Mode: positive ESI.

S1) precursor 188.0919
188.0919 225 C8H14NO4+ precursor
170.0813 279 C8H12NO3+ (loss of H2O)
156.0655 69 C7H10NO3+ (loss of CH4O)
152.0705 87 C8H10NO2+ (loss of 2 H2O)
146.0811 189 C6H12NO3+ (loss of C2H2O)
142.0864 110 C7H12NO2+ (loss of CH2O2)
129.0546 93 C6H9O3+ (loss of C2H5NO)
128.0706 748 C6H10NO2+ (loss of C2H4O2)
126.0551 623 C6H8NO2+ (loss of C2H6O2)
114.0550 101 C5H8NO2+ (loss of C3H6O2)
111.0441 507 C6H7O2+ (loss of C2H7NO2)
110.0601 169 C6H8NO+ (loss of C2H6O3)
98.0600 72 C5H8NO+ (loss of C3H6O3)
86.0601 102 C4H8NO+
85.0286 191 C4H5O2+
84.0446 999 C4H6NO+
83.0493 291 C5H7O+
82.0654 99 C5H8N+
ID: Composition C8H14NO4+; not identified further. Likely class: Organooxygen compounds. May be an in-source fragment. (p = 1.00). It comes off at 1.0 min.

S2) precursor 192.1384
192.1384 999 C12H18NO+ precursor
174.1278 18 C12H16N+ (loss of H2O)
174.1127 16
174.0911 29
164.1072 38 C10H14NO+ (loss of C2H4)
160.0972 12
160.0864 13
146.0962 35 C10H12N+ (loss of C2H6O)
142.0494 13
139.0750 7
132.0656 20
128.0196 25
127.0389 17
119.0493 315 C8H7O+ (loss of C4H11N)
100.0756 21 C5H10NO+ (loss of C7H8)
100.0391 8
91.0543 7
85.0285 11
ID: Ion C12H18NO+, likely [M+H]+ of C12H17NO; structure open. Likely class: Benzene and substituted derivatives. (p = 0.94). It comes off at 1.2 min.
Candidates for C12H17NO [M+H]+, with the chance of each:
DEET, CCN(CC)C(=O)c1cccc(C)c1, p=0.23
N,N-diethyl-4-methylbenzamide, CCN(CC)C(=O)c1ccc(C)cc1, p=0.07
N,N-diethyl-2-methylbenzamide, CCN(CC)C(=O)c1ccccc1C, p=0.05
none of these, p=0.65

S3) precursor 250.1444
250.1441 999 C14H20NO3+ precursor
232.1338 45 C14H18NO2+ (loss of H2O)
232.0983 32
218.1003 11
206.1174 18 C12H16NO2+ (loss of C2H4O)
204.1387 12 C13H18NO+ (loss of CH2O2)
204.1021 15 C12H14NO2+ (loss of C2H6O)
200.0914 9
190.1226 19 C12H16NO+ (loss of C2H4O2)
190.0855 8 C11H12NO2+ (loss of C3H8O)
176.1069 16 C11H14NO+ (loss of C3H6O2)
168.0660 7 C8H10NO3+ (loss of C6H10)
154.0865 19 C8H12NO2+ (loss of C6H8O)
140.0709 9 C7H10NO2+
138.0550 21 C7H8NO2+
126.0552 16 C6H8NO2+
98.0600 8 C5H8NO+
84.0446 8 C4H6NO+
ID: Composition C14H20NO3+; not identified further. (p = 0.95). It comes off at 0.7 min.

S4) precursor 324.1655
307.1287 157
306.1544 253 C13H24NO7+ (loss of H2O)
306.1002 152
292.1392 999 C12H22NO7+ (loss of CH4O)
274.1293 200 C12H20NO6+ (loss of CH6O2)
260.0919 76
206.0815 75 C11H12NO3+
160.0972 132 C7H14NO3+
146.0812 217 C6H12NO3+
130.0864 636 C6H12NO2+
128.0705 83 C6H10NO2+
116.0707 280 C5H10NO2+
99.0440 140 C5H7O2+
98.0600 177 C5H8NO+
87.0442 237 C4H7O2+
85.0286 136 C4H5O2+
84.0445 210 C4H6NO+
83.0494 80 C5H7O+
ID: Composition C13H26NO8+; not identified further. Likely class: Organooxygen compounds. (p = 1.00). It comes off at 1.0 min.

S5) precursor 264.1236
264.1237 999 C14H18NO4+ precursor
246.1505 22
246.1124 72 C14H16NO3+ (loss of H2O)
228.1027 9 C14H14NO2+ (loss of 2 H2O)
222.1125 11 C12H16NO3+ (loss of C2H2O)
220.1337 24 C13H18NO2+ (loss of CO2)
218.1543 8
218.1177 30 C13H16NO2+ (loss of CH2O2)
204.1394 8
204.1021 10 C12H14NO2+ (loss of C2H4O2)
202.1231 17 C13H16NO+ (loss of CH2O3)
200.1075 8 C13H14NO+ (loss of CH2O2 + H2O)
190.1233 8 C12H16NO+ (loss of C2H2O3)
190.0870 8 C11H12NO2+ (loss of C3H6O2)
174.1283 8 C12H16N+ (loss of C2H2O4)
160.1122 26 C11H14N+
144.0654 12 C6H10NO3+
126.0551 9 C6H8NO2+
ID: Composition C14H18NO4+; not identified further. (p = 1.00). It comes off at 0.7 min.

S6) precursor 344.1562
259.0809 79 C11H15O7+ (loss of CH11NO3)
241.0708 100 C11H13O6+
223.0606 110
163.0604 195 C6H11O5+
145.0498 524 C6H9O4+
133.0498 292 C5H9O4+
129.0547 88 C6H9O3+
127.0391 999 C6H7O3+
115.0391 283 C5H7O3+
111.0444 65 C6H7O2+
109.0286 187 C6H5O2+
99.0444 111 C5H7O2+
97.0286 978 C5H5O2+
91.0391 102 C3H7O3+
87.0443 686 C4H7O2+
85.0287 638 C4H5O2+
81.0339 56 C5H5O+
75.0445 101 C3H7O2+
ID: Ion C12H26NO10+, likely [M+NH4]+ of C12H22O10; structure open. Likely class: Organooxygen compounds. (p = 1.00). It comes off at 0.9 min.

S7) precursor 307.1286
307.1294 999 C15H19N2O5+ precursor
289.1489 19
289.1180 113 C15H17N2O4+ (loss of H2O)
271.1071 26 C15H15N2O3+ (loss of 2 H2O)
263.1757 22
261.1212 10
245.1290 29 C14H17N2O2+ (loss of CH2O3)
243.1385 9
215.1055 10
201.1283 10 C14H17O+
173.0967 12 C12H13O+
168.1025 19 C9H14NO2+
151.0746 10 C9H11O2+
122.0602 20 C7H8NO+
111.0441 9 C6H7O2+
109.0650 11 C7H9O+
87.0443 12 C4H7O2+
85.0285 20 C4H5O2+
ID: Ion formula probably C15H19N2O5+. (p = 0.81). It comes off at 1.3 min.

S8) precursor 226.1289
208.1325 35
208.0954 41
177.0757 108 C7H13O5+ (loss of CH7NO)
159.0653 334 C7H11O4+ (loss of CH9NO2)
145.0496 510 C6H9O4+ (loss of C2H11NO2)
141.0546 89 C7H9O3+ (loss of CH11NO3)
129.0547 32
127.0390 999 C6H7O3+ (loss of C2H13NO3)
126.0913 28
113.0598 45 C6H9O2+
111.0444 27
109.0286 40
99.0441 215 C5H7O2+
97.0284 98 C5H5O2+
87.0442 53 C4H7O2+
85.0285 360 C4H5O2+
81.0339 42 C5H5O+
75.0443 49 C3H7O2+
ID: Ion C8H20NO6+, likely [M+NH4]+ of C8H16O6; structure open. (p = 0.99). It comes off at 1.0 min.

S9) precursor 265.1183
265.1194 999 C13H17N2O4+ precursor
247.1334 18
247.1082 272 C13H15N2O3+ (loss of H2O)
230.0816 14 C13H12NO3+ (loss of H2O + NH3)
221.1295 17 C12H17N2O2+ (loss of CO2)
219.1378 11
219.1141 20
204.1024 24 C12H14NO2+ (loss of CH3NO2)
203.1181 17 C12H15N2O+ (loss of CH2O3)
202.1066 9
188.0919 58 C8H14NO4+ (loss of C5H3N)
187.1124 14
170.0817 47 C8H12NO3+ (loss of C5H5NO)
159.1171 9
128.0705 20 C6H10NO2+
126.0549 68 C6H8NO2+
111.0439 21 C6H7O2+
84.0445 14 C4H6NO+
ID: Composition C13H17N2O4+; not identified further. (p = 1.00). It comes off at 1.2 min.

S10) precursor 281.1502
281.1501 999 C14H21N2O4+ precursor
263.1391 229 C14H19N2O3+ (loss of H2O)
263.1037 20
245.1289 229 C14H17N2O2+ (loss of 2 H2O)
245.0894 7
237.1240 8
221.1299 8
219.1498 8
219.1127 8
218.1025 7
207.1133 9
204.0863 14
186.0766 15 C8H12NO4+ (loss of C6H9N)
144.0657 8
138.0547 12 C7H8NO2+
126.0553 15 C6H8NO2+
123.0794 7
109.0647 7
ID: Ion formula probably C14H21N2O4+. (p = 0.76). It comes off at 0.7 min.

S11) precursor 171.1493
171.1493 999 C9H19N2O+ precursor
157.0131 44
153.0551 59
140.1071 176 C8H14NO+ (loss of CH5N)
139.0950 66
139.0391 61
125.0960 50 C8H13O+ (loss of CH6N2)
125.0598 84
111.0804 44 C7H11O+ (loss of C2H8N2)
111.0441 147
97.0648 48 C6H9O+ (loss of C3H10N2)
97.0285 71
89.0710 740 C3H9N2O+ (loss of C6H10)
88.9527 67
83.0857 124 C6H11+ (loss of C3H8N2O)
83.0493 72 C5H7O+ (loss of C4H12N2)
81.0702 51 C6H9+ (loss of C3H10N2O)
79.0547 46 C6H7+ (loss of C3H12N2O)
ID: Ion C9H19N2O+, likely [M+H]+ of C9H18N2O; structure open. (p = 0.93). It comes off at 1.0 min.

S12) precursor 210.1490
210.1489 999 C12H20NO2+ precursor
192.1383 54 C12H18NO+ (loss of H2O)
192.1014 70
192.0652 40
182.0815 82
178.0495 35
166.0864 23 C9H12NO2+ (loss of C3H8)
164.1438 35 C11H18N+ (loss of CH2O2)
164.1069 38 C10H14NO+ (loss of C2H6O)
150.1277 24 C10H16N+ (loss of C2H4O2)
150.0910 20 C9H12NO+ (loss of C3H8O)
150.0550 24
143.0702 26
143.0340 34
99.0440 23 C5H7O2+
91.0541 26 C7H7+
87.0443 114 C4H7O2+
85.0287 39 C4H5O2+
ID: Composition C12H20NO2+; not identified further. (p = 1.00). It comes off at 1.4 min.

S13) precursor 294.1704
294.1700 999 C16H24NO4+ precursor
276.1634 15
276.1223 14
262.1294 7
248.1651 11 C15H22NO2+ (loss of CH2O2)
234.1492 19 C14H20NO2+ (loss of C2H4O2)
194.1175 7 C11H16NO2+
111.0441 8 C6H7O2+
85.0285 10 C4H5O2+
ID: Composition C16H24NO4+; not identified further. (p = 0.99). It comes off at 0.7 min.

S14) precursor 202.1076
202.1069 532 C9H16NO4+ precursor
184.0969 140 C9H14NO3+ (loss of H2O)
170.0813 324 C8H12NO3+ (loss of CH4O)
152.0710 183 C8H10NO2+ (loss of CH6O2)
143.0701 177 C7H11O3+ (loss of C2H5NO)
142.0864 350 C7H12NO2+ (loss of C2H4O2)
128.0707 660 C6H10NO2+ (loss of C3H6O2)
126.0550 730 C6H8NO2+ (loss of C3H8O2)
125.0598 388 C7H9O2+ (loss of C2H7NO2)
124.0757 216 C7H10NO+ (loss of C2H6O3)
111.0442 535 C6H7O2+ (loss of C3H9NO2)
110.0603 284 C6H8NO+ (loss of C3H8O3)
99.0441 849 C5H7O2+
98.0600 174 C5H8NO+
97.0651 144 C6H9O+
84.0445 999 C4H6NO+
83.0493 300 C5H7O+
75.0443 179 C3H7O2+
ID: Composition C9H16NO4+; not identified further. (p = 1.00). It comes off at 1.3 min.

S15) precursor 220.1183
202.1072 164 C9H16NO4+ (loss of H2O)
188.0920 400 C8H14NO4+ (loss of CH4O)
170.0813 946 C8H12NO3+ (loss of CH6O2)
160.0976 90 C7H14NO3+ (loss of C2H4O2)
152.0708 225 C8H10NO2+ (loss of CH8O3)
146.0813 104 C6H12NO3+ (loss of C3H6O2)
142.0867 97 C7H12NO2+ (loss of C2H6O3)
129.0546 105 C6H9O3+ (loss of C3H9NO2)
128.0706 999 C6H10NO2+ (loss of C3H8O3)
126.0551 643 C6H8NO2+ (loss of C3H10O3)
114.0551 131 C5H8NO2+
111.0442 708 C6H7O2+
110.0602 416 C6H8NO+
86.0602 172 C4H8NO+
85.0286 257 C4H5O2+
84.0446 480 C4H6NO+
83.0493 270 C5H7O+
82.0653 95 C5H8N+
ID: Ion C9H18NO5+, likely [M+H]+ of C9H17NO5; structure open. Likely class: Organooxygen compounds. (p = 0.99). It comes off at 1.0 min.

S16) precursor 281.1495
281.1512 999 C14H21N2O4+ precursor
263.1394 257 C14H19N2O3+ (loss of H2O)
263.1032 63
245.1293 191 C14H17N2O2+ (loss of 2 H2O)
245.0911 13
245.0095 36
235.1078 21 C12H15N2O3+ (loss of C2H6O)
219.1141 17
192.1020 15 C11H14NO2+ (loss of C3H7NO2)
175.1114 16 C12H15O+
175.0756 19 C11H11O2+
161.0961 16 C11H13O+
147.0805 18 C10H11O+
135.0812 14 C9H11O+
123.0796 19 C8H11O+
121.1013 19 C9H13+
107.0857 10
95.0494 10
ID: Ion formula probably C14H21N2O4+. (p = 0.54). It comes off at 1.6 min.

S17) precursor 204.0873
204.0862 118 C8H14NO5+ precursor
186.0763 112 C8H12NO4+ (loss of H2O)
168.0657 140 C8H10NO3+ (loss of 2 H2O)
162.0767 66 C6H12NO4+ (loss of C2H2O)
154.0495 47 C7H8NO3+ (loss of CH6O2)
144.0657 390 C6H10NO3+ (loss of C2H4O2)
138.0551 799 C7H8NO2+ (loss of CH6O3)
127.0391 66 C6H7O3+ (loss of C2H7NO2)
126.0551 999 C6H8NO2+ (loss of C2H6O3)
114.0549 47 C5H8NO2+ (loss of C3H6O3)
109.0285 39
100.0759 34
99.0440 49 C5H7O2+
98.0602 140 C5H8NO+
97.0285 90 C5H5O2+
96.0445 121 C5H6NO+
85.0287 40 C4H5O2+
84.0446 634 C4H6NO+
ID: Composition C8H14NO5+; not identified further. Likely class: Organooxygen compounds. (p = 1.00). It comes off at 0.9 min.

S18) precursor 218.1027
200.0338 212
186.0760 189 C8H12NO4+ (loss of CH4O)
176.0920 119 C7H14NO4+ (loss of C2H2O)
168.0658 641 C8H10NO3+ (loss of CH6O2)
158.0814 284 C7H12NO3+ (loss of C2H4O2)
150.0552 230 C8H8NO2+ (loss of CH8O3)
144.0656 226 C6H10NO3+ (loss of C3H6O2)
141.0546 130 C7H9O3+ (loss of C2H7NO2)
140.0705 230 C7H10NO2+ (loss of C2H6O3)
138.0551 674 C7H8NO2+ (loss of C2H8O3)
127.0388 177 C6H7O3+ (loss of C3H9NO2)
126.0551 999 C6H8NO2+ (loss of C3H8O3)
114.0550 152 C5H8NO2+
111.0441 161 C6H7O2+
98.0602 237 C5H8NO+
97.0285 432 C5H5O2+
96.0443 194 C5H6NO+
84.0446 389 C4H6NO+
ID: Composition C9H16NO5+; not identified further. (p = 1.00). It comes off at 1.2 min.

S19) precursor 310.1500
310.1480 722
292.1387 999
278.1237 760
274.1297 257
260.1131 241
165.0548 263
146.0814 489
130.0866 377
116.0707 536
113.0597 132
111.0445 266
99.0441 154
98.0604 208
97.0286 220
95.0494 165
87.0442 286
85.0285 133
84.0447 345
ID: Unknown. It comes off at 0.9 min.

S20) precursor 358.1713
255.0867 141 C12H15O6+
163.0602 265 C6H11O5+
147.0649 143 C6H11O4+
145.0498 366 C6H9O4+
133.0499 106 C5H9O4+
129.0545 291 C6H9O3+
127.0390 567 C6H7O3+
115.0391 177 C5H7O3+
111.0440 249 C6H7O2+
109.0286 107 C6H5O2+
101.0597 217 C5H9O2+
99.0442 124 C5H7O2+
97.0285 540 C5H5O2+
91.0393 202 C3H7O3+
87.0443 309 C4H7O2+
85.0285 671 C4H5O2+
83.0495 187 C5H7O+
75.0443 999 C3H7O2+
ID: Ion C13H28NO10+, likely [M+NH4]+ of C13H24O10; structure open. Likely class: Organooxygen compounds. (p = 0.99). It comes off at 1.1 min.

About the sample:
Study organism: Coral reef
Study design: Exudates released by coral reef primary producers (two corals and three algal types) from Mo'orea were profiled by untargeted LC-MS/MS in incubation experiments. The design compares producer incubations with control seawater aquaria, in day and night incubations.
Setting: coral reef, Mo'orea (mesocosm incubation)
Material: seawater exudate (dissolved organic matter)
Dataset: IIN - Coral Reef Metabolites Moorea
